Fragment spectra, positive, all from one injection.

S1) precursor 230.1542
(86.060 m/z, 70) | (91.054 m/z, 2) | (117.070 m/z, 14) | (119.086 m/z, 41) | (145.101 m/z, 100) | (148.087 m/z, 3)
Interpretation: Ion formula C15H20NO+; adduct and structure open. RT = 444 s

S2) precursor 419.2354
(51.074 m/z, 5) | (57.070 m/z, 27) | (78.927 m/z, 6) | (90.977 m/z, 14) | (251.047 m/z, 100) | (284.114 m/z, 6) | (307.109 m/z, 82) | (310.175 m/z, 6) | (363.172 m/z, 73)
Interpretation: Ion formula C24H36O4P+; adduct and structure open. Class: Organic phosphoric acids and derivatives. May be an in-source fragment. RT = 454 s

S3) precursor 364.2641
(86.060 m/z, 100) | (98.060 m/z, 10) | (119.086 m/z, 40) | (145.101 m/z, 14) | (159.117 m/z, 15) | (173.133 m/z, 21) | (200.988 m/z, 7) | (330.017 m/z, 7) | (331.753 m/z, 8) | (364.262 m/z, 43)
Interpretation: Ion formula C25H34NO+; adduct and structure open. RT = 443 s

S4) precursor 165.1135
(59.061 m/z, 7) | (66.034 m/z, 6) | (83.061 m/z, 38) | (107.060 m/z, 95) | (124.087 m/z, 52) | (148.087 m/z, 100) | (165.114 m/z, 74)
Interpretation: Ion formula C8H13N4+; adduct and structure open. RT = 709 s

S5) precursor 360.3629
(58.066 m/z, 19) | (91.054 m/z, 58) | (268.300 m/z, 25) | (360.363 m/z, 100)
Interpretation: Cetalkonium, CCCCCCCCCCCCCCCC[N+](C)(C)Cc1ccccc1 or a close isomer (C25H46N, [M]+). Class: Benzene and substituted derivatives. RT = 474 s.
Ranked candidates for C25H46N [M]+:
Cetalkonium, CCCCCCCCCCCCCCCC[N+](C)(C)Cc1ccccc1, p=97%
not listed, p=3%

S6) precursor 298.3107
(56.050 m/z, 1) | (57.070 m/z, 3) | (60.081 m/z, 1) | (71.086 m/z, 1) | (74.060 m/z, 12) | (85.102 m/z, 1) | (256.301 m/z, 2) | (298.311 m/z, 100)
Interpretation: C19H40NO+; most likely C19H39NO as [M+H]+. No structure assigned. RT = 535 s.
Ranked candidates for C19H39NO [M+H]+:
N-hexadecyl-N-methylacetamide, CCCCCCCCCCCCCCCCN(C)C(C)=O, p=18%
not listed, p=82%

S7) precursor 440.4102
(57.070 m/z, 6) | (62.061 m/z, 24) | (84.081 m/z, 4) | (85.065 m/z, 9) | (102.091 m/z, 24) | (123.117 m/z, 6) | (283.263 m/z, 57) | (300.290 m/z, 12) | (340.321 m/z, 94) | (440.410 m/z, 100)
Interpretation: C27H54NO3+; most likely C27H53NO3 as [M+H]+. No structure assigned. RT = 430 s.
Ranked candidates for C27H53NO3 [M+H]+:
CCCCCCCCCCCCCCCC(=O)OCCN1C(C)(C)CC(O)CC1(C)C (in silico), p=20%
not listed, p=80%

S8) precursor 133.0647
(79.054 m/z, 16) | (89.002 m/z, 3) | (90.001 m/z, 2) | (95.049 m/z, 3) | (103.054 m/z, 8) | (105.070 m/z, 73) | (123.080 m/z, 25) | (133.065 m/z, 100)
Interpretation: Ion formula C9H9O+; adduct and structure open. Class: Benzene and substituted derivatives. RT = 316 s

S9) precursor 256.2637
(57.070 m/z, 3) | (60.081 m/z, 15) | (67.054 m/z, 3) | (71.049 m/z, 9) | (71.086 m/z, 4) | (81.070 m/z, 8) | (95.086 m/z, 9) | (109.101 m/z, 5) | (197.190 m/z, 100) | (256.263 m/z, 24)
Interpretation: C16H34NO+; most likely C16H34NO as [M]+. No structure assigned. RT = 295 s.
Ranked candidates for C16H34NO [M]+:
CCCCCCCCCC(=O)CCC[N+](C)(C)C (in silico), p=19%
not listed, p=81%

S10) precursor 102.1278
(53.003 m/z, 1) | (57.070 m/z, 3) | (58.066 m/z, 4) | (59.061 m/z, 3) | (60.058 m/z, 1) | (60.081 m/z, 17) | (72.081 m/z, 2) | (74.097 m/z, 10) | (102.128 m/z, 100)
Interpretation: Ion formula C6H16N+; adduct and structure open. Class: Organonitrogen compounds. RT = 708 s

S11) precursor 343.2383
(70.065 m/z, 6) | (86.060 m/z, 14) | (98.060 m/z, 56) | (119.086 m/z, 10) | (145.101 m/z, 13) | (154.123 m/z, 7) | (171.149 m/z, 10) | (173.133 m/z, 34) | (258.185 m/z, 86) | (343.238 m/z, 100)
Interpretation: Formula only (level 4): C21H30N2O2, [M+H]+. RT = 291 s

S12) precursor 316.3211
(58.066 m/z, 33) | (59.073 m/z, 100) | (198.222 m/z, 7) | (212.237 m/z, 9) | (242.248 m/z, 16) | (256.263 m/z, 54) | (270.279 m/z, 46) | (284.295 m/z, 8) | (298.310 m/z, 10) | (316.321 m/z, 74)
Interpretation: Ion formula C19H42NO2+; adduct and structure open. RT = 314 s

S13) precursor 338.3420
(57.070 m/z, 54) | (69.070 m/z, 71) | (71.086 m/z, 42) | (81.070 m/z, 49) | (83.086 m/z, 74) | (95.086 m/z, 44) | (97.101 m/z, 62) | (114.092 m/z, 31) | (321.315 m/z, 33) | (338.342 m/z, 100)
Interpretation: C22H43NO, seen as [M+H]+: FA 22:1 amide. Double-bond position and branching are not determined. (fatty acid amide). RT = 547 s

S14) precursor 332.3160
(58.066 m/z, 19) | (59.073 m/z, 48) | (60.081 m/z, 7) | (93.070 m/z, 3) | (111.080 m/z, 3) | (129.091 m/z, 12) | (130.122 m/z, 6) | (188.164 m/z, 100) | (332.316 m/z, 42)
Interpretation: Tentative composition C19H42NO3+. RT = 292 s

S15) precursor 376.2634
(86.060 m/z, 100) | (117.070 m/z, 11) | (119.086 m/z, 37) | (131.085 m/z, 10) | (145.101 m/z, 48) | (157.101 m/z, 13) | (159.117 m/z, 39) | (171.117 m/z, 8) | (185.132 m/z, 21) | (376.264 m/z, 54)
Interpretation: Tentative composition C26H34NO+. RT = 439 s

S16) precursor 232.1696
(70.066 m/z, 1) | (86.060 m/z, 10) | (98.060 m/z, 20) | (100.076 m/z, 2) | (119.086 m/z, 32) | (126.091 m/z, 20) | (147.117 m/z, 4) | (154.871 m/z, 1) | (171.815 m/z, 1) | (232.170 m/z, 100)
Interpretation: C15H22NO+; most likely C15H21NO as [M+H]+. No structure assigned. Class: Benzene and substituted derivatives. RT = 312 s

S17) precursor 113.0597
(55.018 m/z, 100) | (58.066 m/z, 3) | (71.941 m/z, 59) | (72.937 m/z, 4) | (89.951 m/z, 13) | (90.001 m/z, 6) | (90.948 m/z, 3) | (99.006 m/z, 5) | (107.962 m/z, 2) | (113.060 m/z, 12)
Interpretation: Ion formula C6H9O2+; adduct and structure open. RT = 314 s

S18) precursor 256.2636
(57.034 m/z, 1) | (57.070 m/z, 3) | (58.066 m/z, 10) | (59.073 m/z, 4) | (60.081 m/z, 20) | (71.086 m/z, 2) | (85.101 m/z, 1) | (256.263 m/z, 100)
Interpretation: Ion formula C16H34NO+; adduct and structure open. RT = 317 s

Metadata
Source given for the study: environmental samples
Instrument: Q Exactive
Method: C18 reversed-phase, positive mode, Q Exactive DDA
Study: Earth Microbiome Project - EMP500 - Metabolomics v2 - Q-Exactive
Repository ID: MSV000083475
